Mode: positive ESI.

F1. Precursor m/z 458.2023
strong (>30%): 423.1652 [C21H27O9+ (H2O + NH3 lost)] 405.1504 377.1599 [C20H25O7+ (CH7NO3 lost)] 363.1438 [C19H23O7+ (C2H9NO3 lost)] 345.1331 [C19H21O6+ (C2H11NO4 lost)] 391.1388 [C20H23O8+ (CH9NO2 lost)] 317.1383 [C18H21O5+ (C3H11NO5 lost)] 359.1492 [C20H23O6+ (CH9NO4 lost)] 409.1485 [C20H25O9+ (CH7NO lost)] 327.1225 [C19H19O5+ (C2H13NO5 lost)]
Which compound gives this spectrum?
Composition C21H32NO10+; not identified further. Retention time: 5.6 min.

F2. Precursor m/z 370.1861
strong (>30%): 335.1489 [C18H23O6+ (H2O + NH3 lost)] 353.1598 [C18H25O7+ (NH3 lost)] 317.1382 [C18H21O5+ (2 H2O + NH3 lost)] 289.1433 [C17H21O4+ (CH7NO3 lost)] 307.1539 [C17H23O5+ (CH5NO2 lost)] 335.1121 245.1535 [C16H21O2+ (C2H7NO5 lost)] 229.1222 [C15H17O2+ (C3H11NO5 lost)] 275.1279 [C16H19O4+ (C2H9NO3 lost)]
medium (5-30%): 257.1170 [C16H17O3+ (C2H11NO4 lost)]
Annotation?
Composition C18H28NO7+; not identified further. Retention time: 5.6 min.

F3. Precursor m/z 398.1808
strong (>30%): 363.1438 [C19H23O7+ (H2O + NH3 lost)] 381.1539 [C19H25O8+ (NH3 lost)] 317.1382 [C18H21O5+ (CH7NO3 lost)] 335.1489 [C18H23O6+ (CH5NO2 lost)] 345.1329 [C19H21O6+ (2 H2O + NH3 lost)] 345.1707 363.1817 289.1432 [C17H21O4+ (C2H7NO4 lost)] 303.1222 [C17H19O5+ (C2H9NO3 lost)]
medium (5-30%): 257.1172 [C16H17O3+ (C3H11NO5 lost)]
What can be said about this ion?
Ion C19H28NO8+, likely [M+NH4]+ of C19H24O8; structure open. Retention time: 5.6 min.

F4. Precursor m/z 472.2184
strong (>30%): 419.1701 [C22H27O8+ (2 H2O + NH3 lost)] 437.1882 391.1800 359.1491 [C20H23O6+ (C2H11NO4 lost)] 373.1667 377.1630 341.1384 [C20H21O5+ (C2H13NO5 lost)] 387.1439 [C21H23O7+ (CH11NO3 lost)] 313.1433 [C19H21O4+ (C3H13NO6 lost)] 405.1566
Annotation?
Ion C22H34NO10+, likely [M+NH4]+ of C22H30O10; structure open. Retention time: 5.6 min.

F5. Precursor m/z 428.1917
strong (>30%): 393.1538 [C20H25O8+ (H2O + NH3 lost)] 347.1487 [C19H23O6+ (CH7NO3 lost)] 375.1429 [C20H23O7+ (2 H2O + NH3 lost)] 333.1327 [C18H21O6+ (C2H9NO3 lost)] 315.1221 [C18H19O5+ (C2H11NO4 lost)] 365.1597 [C19H25O7+ (CH5NO2 lost)] 287.1276 [C17H19O4+ (C3H11NO5 lost)] 411.1635 [C20H27O9+ (NH3 lost)] 329.1379 [C19H21O5+ (CH9NO4 lost)] 361.1285 [C19H21O7+ (CH9NO2 lost)]
Identity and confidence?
Ion C20H30NO9+, likely [M+NH4]+ of C20H26O9; structure open. Retention time: 5.6 min.

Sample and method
Source given for the study: environmental samples
Instrument: Q Exactive
Extract: solid phase extraction (PPL), methanol
Material: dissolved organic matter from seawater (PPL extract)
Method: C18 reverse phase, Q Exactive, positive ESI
Study: Lab ETNP 2017 and 2018
Keywords: DOM, marine metabolomes
